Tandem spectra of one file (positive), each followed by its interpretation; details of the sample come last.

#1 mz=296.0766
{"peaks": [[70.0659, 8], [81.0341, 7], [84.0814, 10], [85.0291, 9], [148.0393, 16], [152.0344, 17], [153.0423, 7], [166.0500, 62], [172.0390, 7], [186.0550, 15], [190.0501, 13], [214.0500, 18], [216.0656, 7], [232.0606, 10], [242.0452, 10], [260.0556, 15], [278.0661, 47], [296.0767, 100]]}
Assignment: Composition C13H14NO7+; not identified further. Elutes at 29 s.
Fragment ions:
  296.0767 C13H14NO7+ precursor
  278.0661 C13H12NO6+
  260.0556 C13H10NO5+
  242.0452 C13H8NO4+
  232.0606 C12H10NO4+
  216.0656 C12H10NO3+
  214.0500 C12H8NO3+
  190.0501 C10H8NO3+
  186.0550 C11H8NO2+
  172.0390 C10H6NO2+
  166.0500 C8H8NO3+
  153.0423 C7H7NO3+•
  152.0344 C7H6NO3+
  148.0393 C8H6NO2+
  85.0291 C4H5O2+
  84.0814 C5H10N+
  81.0341 C5H5O+
  70.0659 C4H8N+

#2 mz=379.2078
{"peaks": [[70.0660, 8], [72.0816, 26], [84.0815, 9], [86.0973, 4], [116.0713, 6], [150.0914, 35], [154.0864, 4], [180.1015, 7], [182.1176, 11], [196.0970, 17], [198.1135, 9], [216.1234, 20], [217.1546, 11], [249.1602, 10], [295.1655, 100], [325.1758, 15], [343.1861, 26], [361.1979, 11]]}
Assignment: C16H31N2O8+; most likely C16H30N2O8 as [M+H]+. No structure assigned. Elutes at 29 s.
Possible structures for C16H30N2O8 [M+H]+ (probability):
  0.12 CC(C)C(NC(=O)C(NCC(=O)C(O)C(O)C(O)CO)C(C)C)C(=O)O (in silico)
  0.04 CC(C)C(NC(=O)C(NCC1(O)OC(CO)C(O)C1O)C(C)C)C(=O)O (in silico)
  0.84 none of these
Fragment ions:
  361.1979 C16H29N2O7+
  343.1861 C16H27N2O6+
  325.1758 C16H25N2O5+
  295.1655 C15H23N2O4+
  249.1602 C14H21N2O2+
  217.1546 C10H21N2O3+
  216.1234 C10H18NO4+
  198.1135 C10H16NO3+
  196.0970 C10H14NO3+
  182.1176 C10H16NO2+
  180.1015 C10H14NO2+
  150.0914 C9H12NO+
  116.0713 C5H10NO2+
  86.0973 C5H12N+
  84.0815 C5H10N+
  72.0816 C4H10N+
  70.0660 C4H8N+

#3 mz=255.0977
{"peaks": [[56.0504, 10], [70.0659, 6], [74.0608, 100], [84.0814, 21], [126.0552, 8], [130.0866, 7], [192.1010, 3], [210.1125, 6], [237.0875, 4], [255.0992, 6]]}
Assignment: Composition C11H15N2O5+; not identified further. Elutes at 29 s.
Fragment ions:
  255.0992 C11H15N2O5+ precursor
  130.0866 C6H12NO2+
  126.0552 C6H8NO2+
  84.0814 C5H10N+
  74.0608 C3H8NO+
  70.0659 C4H8N+
  56.0504 C3H6N+

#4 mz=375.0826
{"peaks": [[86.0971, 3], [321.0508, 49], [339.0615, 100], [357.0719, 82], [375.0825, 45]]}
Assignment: Composition C17H15N2O8+; not identified further. Elutes at 29 s.
Fragment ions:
  375.0825 C17H15N2O8+ precursor
  357.0719 C17H13N2O7+
  339.0615 C17H11N2O6+
  321.0508 C17H9N2O5+

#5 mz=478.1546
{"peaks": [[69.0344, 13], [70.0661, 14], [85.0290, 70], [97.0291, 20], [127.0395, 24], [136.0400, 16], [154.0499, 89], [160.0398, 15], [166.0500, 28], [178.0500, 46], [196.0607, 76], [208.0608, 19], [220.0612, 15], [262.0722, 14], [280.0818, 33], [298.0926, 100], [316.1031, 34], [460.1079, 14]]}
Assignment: C19H28NO13+; most likely C19H27NO13 as [M+H]+. No structure assigned. Elutes at 30 s.
Possible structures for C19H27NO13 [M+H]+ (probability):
  0.07 O=C(O)c1ccc(O)c(NC2OC(CO)C(OC3OC(CO)C(O)C(O)C3O)C(O)C2O)c1 (in silico)
  0.05 O=C(O)c1cc(NC2OC(CO)C(OC3OC(CO)C(O)C(O)C3O)C(O)C2O)ccc1O (in silico)
  0.88 none of these
Fragment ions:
  316.1031 C13H18NO8+
  298.0926 C13H16NO7+
  280.0818 C13H14NO6+
  262.0722 C13H12NO5+
  220.0612 C11H10NO4+
  208.0608 C10H10NO4+
  196.0607 C9H10NO4+
  178.0500 C9H8NO3+
  166.0500 C8H8NO3+
  160.0398 C9H6NO2+
  154.0499 C7H8NO3+
  136.0400 C7H6NO2+
  127.0395 C6H7O3+
  97.0291 C5H5O2+
  85.0290 C4H5O2+
  70.0661 C4H8N+
  69.0344 C4H5O+

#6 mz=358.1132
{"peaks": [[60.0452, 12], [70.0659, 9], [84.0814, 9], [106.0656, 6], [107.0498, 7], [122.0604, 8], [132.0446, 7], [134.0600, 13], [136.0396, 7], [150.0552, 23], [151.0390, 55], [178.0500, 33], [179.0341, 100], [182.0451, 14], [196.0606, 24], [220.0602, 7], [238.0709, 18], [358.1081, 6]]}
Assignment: Composition C15H20NO9+; not identified further. Class: Carboxylic acids and derivatives. Elutes at 30 s.
Fragment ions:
  238.0709 C11H12NO5+
  220.0602 C11H10NO4+
  196.0606 C9H10NO4+
  182.0451 C8H8NO4+
  179.0341 C9H7O4+
  178.0500 C9H8NO3+
  151.0390 C8H7O3+
  150.0552 C8H8NO2+
  136.0396 C7H6NO2+
  134.0600 C8H8NO+
  132.0446 C8H6NO+
  122.0604 C7H8NO+
  107.0498 C7H7O+
  106.0656 C7H8N+
  84.0814 C5H10N+
  70.0659 C4H8N+
  60.0452 C2H6NO+

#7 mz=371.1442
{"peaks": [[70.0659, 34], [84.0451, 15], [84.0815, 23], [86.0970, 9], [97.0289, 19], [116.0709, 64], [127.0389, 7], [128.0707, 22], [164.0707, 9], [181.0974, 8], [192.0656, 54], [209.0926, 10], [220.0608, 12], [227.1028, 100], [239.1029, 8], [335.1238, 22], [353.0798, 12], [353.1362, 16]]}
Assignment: Composition C16H23N2O8+; not identified further. Elutes at 31 s.
Fragment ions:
  353.1362 C16H21N2O7+
  335.1238 C16H19N2O6+
  239.1029 C11H15N2O4+
  227.1028 C10H15N2O4+
  220.0608 C11H10NO4+
  209.0926 C10H13N2O3+
  192.0656 C10H10NO3+
  181.0974 C9H13N2O2+
  164.0707 C9H10NO2+
  128.0707 C6H10NO2+
  127.0389 C6H7O3+
  116.0709 C5H10NO2+
  97.0289 C5H5O2+
  86.0970 C5H12N+
  84.0815 C5H10N+
  84.0451 C4H6NO+
  70.0659 C4H8N+

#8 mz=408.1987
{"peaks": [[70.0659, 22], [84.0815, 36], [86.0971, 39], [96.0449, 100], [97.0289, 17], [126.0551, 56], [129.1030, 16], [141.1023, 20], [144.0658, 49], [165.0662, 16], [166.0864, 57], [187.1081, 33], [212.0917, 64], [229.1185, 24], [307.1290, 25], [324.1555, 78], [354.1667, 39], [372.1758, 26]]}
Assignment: C16H30N3O9+; most likely C16H29N3O9 as [M+H]+. No structure assigned. Elutes at 33 s.
Fragment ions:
  372.1758 C16H26N3O7+
  354.1667 C16H24N3O6+
  324.1555 C15H22N3O5+
  307.1290 C15H19N2O5+
  229.1185 C10H17N2O4+
  212.0917 C10H14NO4+
  187.1081 C8H15N2O3+
  166.0864 C9H12NO2+
  165.0662 C8H9N2O2+
  144.0658 C6H10NO3+
  141.1023 C7H13N2O+
  129.1030 C6H13N2O+
  126.0551 C6H8NO2+
  97.0289 C5H5O2+
  96.0449 C5H6NO+
  86.0971 C5H12N+
  84.0815 C5H10N+
  70.0659 C4H8N+

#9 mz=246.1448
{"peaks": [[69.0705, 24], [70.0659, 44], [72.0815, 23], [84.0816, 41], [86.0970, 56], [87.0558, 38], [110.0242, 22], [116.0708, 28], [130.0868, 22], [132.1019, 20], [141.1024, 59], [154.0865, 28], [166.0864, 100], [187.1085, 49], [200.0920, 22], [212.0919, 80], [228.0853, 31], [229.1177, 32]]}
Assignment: C10H20N3O4+; most likely C10H19N3O4 as [M+H]+. No structure assigned. Elutes at 33 s.
Possible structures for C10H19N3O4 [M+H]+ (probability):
  0.11 Asparaginyl-Isoleucine, CCC(C)C(NC(=O)C(N)CC(N)=O)C(=O)O
  0.05 Asn-Leu, CC(C)CC(NC(=O)C(N)CC(N)=O)C(=O)O
  0.84 none of these
Fragment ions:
  200.0920 C9H14NO4+
  187.1085 C8H15N2O3+
  166.0864 C9H12NO2+
  154.0865 C8H12NO2+
  141.1024 C7H13N2O+
  132.1019 C6H14NO2+
  130.0868 C6H12NO2+
  116.0708 C5H10NO2+
  110.0242 C5H4NO2+
  87.0558 C3H7N2O+
  86.0970 C5H12N+
  84.0816 C5H10N+
  72.0815 C4H10N+
  70.0659 C4H8N+
  69.0705 C5H9+

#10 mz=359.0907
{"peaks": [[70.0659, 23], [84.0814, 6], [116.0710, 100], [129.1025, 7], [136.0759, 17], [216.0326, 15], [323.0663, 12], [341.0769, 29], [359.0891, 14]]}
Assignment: C14H19N2O7S+; most likely C14H18N2O7S as [M+H]+. No structure assigned. Class: Carboxylic acids and derivatives. Elutes at 33 s.
Possible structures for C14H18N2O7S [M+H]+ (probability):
  0.21 NC(Cc1ccc(OS(=O)(=O)O)cc1)C(=O)N1CCCC1C(=O)O (in silico)
  0.79 none of these
Fragment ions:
  359.0891 C14H19N2O7S+ precursor
  216.0326 C8H10NO4S+
  136.0759 C8H10NO+
  129.1025 C6H13N2O+
  116.0710 C5H10NO2+
  84.0814 C5H10N+
  70.0659 C4H8N+

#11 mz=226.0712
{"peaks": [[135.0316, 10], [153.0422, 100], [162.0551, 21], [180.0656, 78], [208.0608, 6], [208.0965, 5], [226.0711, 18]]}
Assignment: C10H12NO5+; most likely C10H11NO5 as [M+H]+. No structure assigned. Class: Carboxylic acids and derivatives. Elutes at 34 s.
Possible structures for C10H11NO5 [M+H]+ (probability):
  0.30 CC(Nc1cc(C(=O)O)ccc1O)C(=O)O
  0.70 none of these
Fragment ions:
  226.0711 C10H12NO5+ precursor
  208.0608 C10H10NO4+
  180.0656 C9H10NO3+
  162.0551 C9H8NO2+
  153.0422 C7H7NO3+•
  135.0316 C7H5NO2+•

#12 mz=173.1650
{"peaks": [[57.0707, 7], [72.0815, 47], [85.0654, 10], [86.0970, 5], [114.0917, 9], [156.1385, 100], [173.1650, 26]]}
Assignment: C9H21N2O+; most likely C9H20N2O as [M+H]+. No structure assigned. Elutes at 34 s.
Fragment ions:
  173.1650 C9H21N2O+ precursor
  156.1385 C9H18NO+
  114.0917 C6H12NO+
  86.0970 C5H12N+
  85.0654 C5H9O+
  72.0815 C4H10N+
  57.0707 C4H9+

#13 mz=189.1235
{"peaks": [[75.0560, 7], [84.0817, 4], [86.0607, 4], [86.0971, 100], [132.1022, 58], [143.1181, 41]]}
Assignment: C8H17N2O3+; most likely C8H16N2O3 as [M+H]+. No structure assigned. Class: Carboxylic acids and derivatives. Elutes at 35 s.
Possible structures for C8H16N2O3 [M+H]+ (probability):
  0.16 Gly-Ile, CCC(C)C(NC(=O)CN)C(=O)O
  0.12 Gly-Leu, CC(C)CC(NC(=O)CN)C(=O)O
  0.72 none of these
Fragment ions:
  143.1181 C7H15N2O+
  132.1022 C6H14NO2+
  86.0971 C5H12N+
  86.0607 C4H8NO+
  84.0817 C5H10N+
  75.0560 C2H7N2O+

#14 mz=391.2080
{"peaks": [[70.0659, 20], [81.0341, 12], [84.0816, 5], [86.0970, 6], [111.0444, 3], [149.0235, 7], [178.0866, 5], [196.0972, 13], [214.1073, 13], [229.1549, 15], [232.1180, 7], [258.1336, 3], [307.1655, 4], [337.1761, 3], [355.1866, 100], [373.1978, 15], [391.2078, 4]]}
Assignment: C17H31N2O8+; most likely C17H30N2O8 as [M+H]+. No structure assigned. Class: Carboxylic acids and derivatives. Elutes at 35 s.
Possible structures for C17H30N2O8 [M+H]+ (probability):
  0.06 CC(C)CC(NC(=O)C1CCCN1CC(=O)C(O)C(O)C(O)CO)C(=O)O (in silico)
  0.05 CCC(C)C(NC(=O)C1CCCN1CC(=O)C(O)C(O)C(O)CO)C(=O)O (in silico)
  0.89 none of these
Fragment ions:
  391.2078 C17H31N2O8+ precursor
  373.1978 C17H29N2O7+
  355.1866 C17H27N2O6+
  232.1180 C10H18NO5+
  229.1549 C11H21N2O3+
  214.1073 C10H16NO4+
  196.0972 C10H14NO3+
  178.0866 C10H12NO2+
  149.0235 C8H5O3+
  86.0970 C5H12N+
  84.0816 C5H10N+
  81.0341 C5H5O+
  70.0659 C4H8N+

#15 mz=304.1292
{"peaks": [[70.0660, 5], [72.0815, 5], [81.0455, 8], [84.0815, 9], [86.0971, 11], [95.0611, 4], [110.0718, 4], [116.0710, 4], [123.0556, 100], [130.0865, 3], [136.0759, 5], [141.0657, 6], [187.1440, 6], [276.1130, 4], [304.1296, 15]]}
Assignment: C15H18N3O4+; most likely C15H17N3O4 as [M+H]+. No structure assigned. Elutes at 36 s.
Fragment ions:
  304.1296 C15H18N3O4+ precursor
  141.0657 C6H9N2O2+
  136.0759 C8H10NO+
  123.0556 C6H7N2O+
  116.0710 C5H10NO2+
  86.0971 C5H12N+
  84.0815 C5H10N+
  81.0455 C4H5N2+
  72.0815 C4H10N+
  70.0660 C4H8N+

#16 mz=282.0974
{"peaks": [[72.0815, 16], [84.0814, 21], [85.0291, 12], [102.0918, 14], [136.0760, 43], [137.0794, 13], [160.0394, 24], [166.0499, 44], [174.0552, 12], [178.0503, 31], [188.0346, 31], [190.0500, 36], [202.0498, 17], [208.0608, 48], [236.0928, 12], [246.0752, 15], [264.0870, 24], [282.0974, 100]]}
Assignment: Composition C13H16NO6+; not identified further. Elutes at 36 s.
Fragment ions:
  282.0974 C13H16NO6+ precursor
  264.0870 C13H14NO5+
  236.0928 C12H14NO4+
  208.0608 C10H10NO4+
  202.0498 C11H8NO3+
  190.0500 C10H8NO3+
  188.0346 C10H6NO3+
  178.0503 C9H8NO3+
  174.0552 C10H8NO2+
  166.0499 C8H8NO3+
  160.0394 C9H6NO2+
  136.0760 C8H10NO+
  102.0918 C5H12NO+
  85.0291 C4H5O2+
  84.0814 C5H10N+
  72.0815 C4H10N+

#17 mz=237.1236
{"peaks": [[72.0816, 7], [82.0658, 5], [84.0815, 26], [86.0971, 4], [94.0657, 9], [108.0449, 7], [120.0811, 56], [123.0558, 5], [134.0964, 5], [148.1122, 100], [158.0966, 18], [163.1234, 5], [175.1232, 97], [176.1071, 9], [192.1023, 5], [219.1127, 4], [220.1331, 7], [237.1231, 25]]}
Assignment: Composition C12H17N2O3+; not identified further. Elutes at 36 s.
Possible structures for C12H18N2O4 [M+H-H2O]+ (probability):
  0.25 pyrraline, NC(CCCCn1c(C=O)ccc1CO)C(=O)O
  0.75 none of these
Fragment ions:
  237.1231 C12H17N2O3+ precursor
  219.1127 C12H15N2O2+
  192.1023 C11H14NO2+
  176.1071 C11H14NO+
  175.1232 C11H15N2+
  163.1234 C10H15N2+
  158.0966 C11H12N+
  148.1122 C10H14N+
  134.0964 C9H12N+
  123.0558 C6H7N2O+
  120.0811 C8H10N+
  108.0449 C6H6NO+
  94.0657 C6H8N+
  84.0815 C5H10N+
  82.0658 C5H8N+
  72.0816 C4H10N+

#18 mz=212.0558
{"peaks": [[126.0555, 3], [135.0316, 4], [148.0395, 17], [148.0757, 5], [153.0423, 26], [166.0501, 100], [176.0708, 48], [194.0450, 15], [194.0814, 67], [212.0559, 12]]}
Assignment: C9H10NO5+; most likely C9H9NO5 as [M+H]+. No structure assigned. Elutes at 37 s.
Fragment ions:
  212.0559 C9H10NO5+ precursor
  194.0450 C9H8NO4+
  166.0501 C8H8NO3+
  153.0423 C7H7NO3+•
  148.0395 C8H6NO2+

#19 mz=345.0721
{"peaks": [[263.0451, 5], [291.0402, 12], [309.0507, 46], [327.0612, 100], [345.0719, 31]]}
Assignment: Best ion formula, uncertain: C16H13N2O7+. Elutes at 37 s.
Fragment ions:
  345.0719 C16H13N2O7+ precursor
  327.0612 C16H11N2O6+
  309.0507 C16H9N2O5+

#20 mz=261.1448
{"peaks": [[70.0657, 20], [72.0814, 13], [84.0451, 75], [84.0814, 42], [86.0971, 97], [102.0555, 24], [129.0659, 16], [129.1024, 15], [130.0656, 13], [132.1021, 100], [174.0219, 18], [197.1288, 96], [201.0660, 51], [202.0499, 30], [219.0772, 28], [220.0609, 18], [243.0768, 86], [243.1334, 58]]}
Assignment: C11H21N2O5+; most likely C11H20N2O5 as [M+H]+. No structure assigned. Class: Carboxylic acids and derivatives. Elutes at 38 s.
Possible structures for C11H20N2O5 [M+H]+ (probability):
  0.18 Glu-Leu, CC(C)CC(NC(=O)C(N)CCC(=O)O)C(=O)O
  0.10 glutamylisoleucine, CCC(C)C(NC(=O)C(N)CCC(=O)O)C(=O)O
  0.72 none of these
Fragment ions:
  197.1288 C10H17N2O2+
  132.1021 C6H14NO2+
  130.0656 C9H8N+
  129.1024 C6H13N2O+
  129.0659 C5H9N2O2+
  102.0555 C4H8NO2+
  86.0971 C5H12N+
  84.0814 C5H10N+
  84.0451 C4H6NO+
  72.0814 C4H10N+
  70.0657 C4H8N+

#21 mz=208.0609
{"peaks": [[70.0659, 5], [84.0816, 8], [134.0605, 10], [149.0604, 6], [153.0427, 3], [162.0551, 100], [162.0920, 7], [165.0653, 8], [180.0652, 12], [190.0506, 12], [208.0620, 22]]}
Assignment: Composition C10H10NO4+; not identified further. May be an in-source fragment of scan 16. Elutes at 40 s.
Fragment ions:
  208.0620 C10H10NO4+ precursor
  190.0506 C10H8NO3+
  180.0652 C9H10NO3+
  162.0551 C9H8NO2+
  149.0604 C9H9O2+
  134.0605 C8H8NO+

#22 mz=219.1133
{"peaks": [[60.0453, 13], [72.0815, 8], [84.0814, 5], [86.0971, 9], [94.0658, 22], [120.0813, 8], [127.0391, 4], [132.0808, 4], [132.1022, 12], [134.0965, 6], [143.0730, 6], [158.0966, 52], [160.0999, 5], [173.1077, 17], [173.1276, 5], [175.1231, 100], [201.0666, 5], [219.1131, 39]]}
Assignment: Composition C12H15N2O2+; not identified further. Elutes at 40 s.
Fragment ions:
  219.1131 C12H15N2O2+ precursor
  175.1231 C11H15N2+
  173.1077 C11H13N2+
  158.0966 C11H12N+
  134.0965 C9H12N+
  132.0808 C9H10N+
  120.0813 C8H10N+
  94.0658 C6H8N+
  84.0814 C5H10N+
  72.0815 C4H10N+
  60.0453 C2H6NO+

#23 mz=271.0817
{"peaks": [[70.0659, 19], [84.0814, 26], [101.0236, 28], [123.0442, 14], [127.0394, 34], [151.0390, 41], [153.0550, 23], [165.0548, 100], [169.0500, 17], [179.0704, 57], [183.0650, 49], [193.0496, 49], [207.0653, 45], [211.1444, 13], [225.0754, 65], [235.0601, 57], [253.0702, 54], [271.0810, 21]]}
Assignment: Level 4: C12H14O7 | [M+H]+. Elutes at 43 s.
Fragment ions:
  271.0810 C12H15O7+ precursor
  253.0702 C12H13O6+
  235.0601 C12H11O5+
  225.0754 C11H13O5+
  207.0653 C11H11O4+
  193.0496 C10H9O4+
  183.0650 C9H11O4+
  179.0704 C10H11O3+
  169.0500 C8H9O4+
  165.0548 C9H9O3+
  153.0550 C8H9O3+
  151.0390 C8H7O3+
  127.0394 C6H7O3+
  123.0442 C7H7O2+
  101.0236 C4H5O3+

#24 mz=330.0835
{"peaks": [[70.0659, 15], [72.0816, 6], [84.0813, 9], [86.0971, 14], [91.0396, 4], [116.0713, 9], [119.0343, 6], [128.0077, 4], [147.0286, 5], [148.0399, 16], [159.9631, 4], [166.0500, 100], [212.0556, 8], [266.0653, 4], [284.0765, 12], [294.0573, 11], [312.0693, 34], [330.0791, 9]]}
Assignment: C13H16NO9+; most likely C13H15NO9 as [M+H]+. No structure assigned. Class: Carboxylic acids and derivatives. Elutes at 47 s.
Fragment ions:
  330.0791 C13H16NO9+ precursor
  284.0765 C12H14NO7+
  212.0556 C9H10NO5+
  166.0500 C8H8NO3+
  148.0399 C8H6NO2+
  147.0286 C5H7O5+
  119.0343 C4H7O4+
  116.0713 C5H10NO2+
  91.0396 C3H7O3+
  86.0971 C5H12N+
  84.0813 C5H10N+
  72.0816 C4H10N+
  70.0659 C4H8N+

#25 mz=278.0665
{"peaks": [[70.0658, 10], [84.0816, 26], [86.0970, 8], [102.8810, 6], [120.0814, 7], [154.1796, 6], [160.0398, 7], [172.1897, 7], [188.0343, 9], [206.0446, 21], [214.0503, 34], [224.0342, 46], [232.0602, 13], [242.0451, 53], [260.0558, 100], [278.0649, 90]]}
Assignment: Composition C13H12NO6+; not identified further. Elutes at 47 s.
Fragment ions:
  278.0649 C13H12NO6+ precursor
  260.0558 C13H10NO5+
  242.0451 C13H8NO4+
  232.0602 C12H10NO4+
  214.0503 C12H8NO3+
  206.0446 C10H8NO4+
  188.0343 C10H6NO3+
  160.0398 C9H6NO2+

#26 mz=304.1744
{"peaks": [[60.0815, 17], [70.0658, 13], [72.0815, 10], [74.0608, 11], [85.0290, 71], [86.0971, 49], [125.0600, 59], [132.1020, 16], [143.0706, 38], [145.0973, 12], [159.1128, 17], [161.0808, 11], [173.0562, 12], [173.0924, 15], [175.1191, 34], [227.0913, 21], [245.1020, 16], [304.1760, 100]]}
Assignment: Lipid: CAR 7:1;O2 (C14H25NO6, [M+H]+). Elutes at 50 s.
Fragment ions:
  304.1760 C14H26NO6+ precursor
  245.1020 C11H17O6+
  227.0913 C11H15O5+
  161.0808 C7H13O4+
  143.0706 C7H11O3+
  132.1020 C6H14NO2+
  125.0600 C7H9O2+
  86.0971 C5H12N+
  85.0290 C4H5O2+
  74.0608 C3H8NO+
  72.0815 C4H10N+
  70.0658 C4H8N+
  60.0815 C3H10N+

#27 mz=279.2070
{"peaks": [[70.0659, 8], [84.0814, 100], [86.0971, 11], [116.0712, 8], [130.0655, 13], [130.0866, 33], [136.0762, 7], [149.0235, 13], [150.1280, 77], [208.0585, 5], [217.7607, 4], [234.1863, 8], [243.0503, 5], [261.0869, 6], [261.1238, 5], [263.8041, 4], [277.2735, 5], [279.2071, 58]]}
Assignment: Composition C16H27N2O2+; not identified further. Elutes at 52 s.
Fragment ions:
  279.2071 C16H27N2O2+ precursor
  234.1863 C15H24NO+
  150.1280 C10H16N+
  136.0762 C8H10NO+
  130.0866 C6H12NO2+
  130.0655 C9H8N+
  116.0712 C5H10NO2+
  86.0971 C5H12N+
  84.0814 C5H10N+
  70.0659 C4H8N+

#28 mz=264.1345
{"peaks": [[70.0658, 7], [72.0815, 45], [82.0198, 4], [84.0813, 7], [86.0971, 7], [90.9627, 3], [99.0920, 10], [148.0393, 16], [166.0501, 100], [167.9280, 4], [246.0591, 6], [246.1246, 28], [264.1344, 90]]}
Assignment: Best ion formula, uncertain: C13H18N3O3+. Elutes at 52 s.
Fragment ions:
  264.1344 C13H18N3O3+ precursor
  246.1246 C13H16N3O2+
  166.0501 C8H8NO3+
  148.0393 C8H6NO2+
  99.0920 C5H11N2+
  86.0971 C5H12N+
  84.0813 C5H10N+
  72.0815 C4H10N+
  70.0658 C4H8N+

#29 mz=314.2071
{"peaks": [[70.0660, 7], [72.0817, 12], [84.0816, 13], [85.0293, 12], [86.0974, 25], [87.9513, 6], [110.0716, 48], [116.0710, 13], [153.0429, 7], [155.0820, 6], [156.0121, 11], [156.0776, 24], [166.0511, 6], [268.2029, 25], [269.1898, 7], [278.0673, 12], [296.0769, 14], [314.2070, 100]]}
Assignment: Composition C15H28N3O4+; not identified further. Elutes at 53 s.
Fragment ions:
  314.2070 C15H28N3O4+ precursor
  268.2029 C14H26N3O2+
  166.0511 C8H8NO3+
  156.0776 C6H10N3O2+
  155.0820 C7H11N2O2+
  153.0429 C7H7NO3+•
  116.0710 C5H10NO2+
  110.0716 C5H8N3+
  86.0974 C5H12N+
  85.0293 C4H5O2+
  84.0816 C5H10N+
  72.0817 C4H10N+
  70.0660 C4H8N+

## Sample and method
Organism or sample type: Homo sapiens
Mass spectrometer: Q Exactive
Method: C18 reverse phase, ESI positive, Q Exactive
Material: feces
Clinical group: rheumatoid arthritis
Time: visit T3
Extract: methanol-water (1:1)
Treatment: anti-inflammatory diet
Title: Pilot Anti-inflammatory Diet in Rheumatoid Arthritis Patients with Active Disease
Tags: rheumatoid arthritis, diet
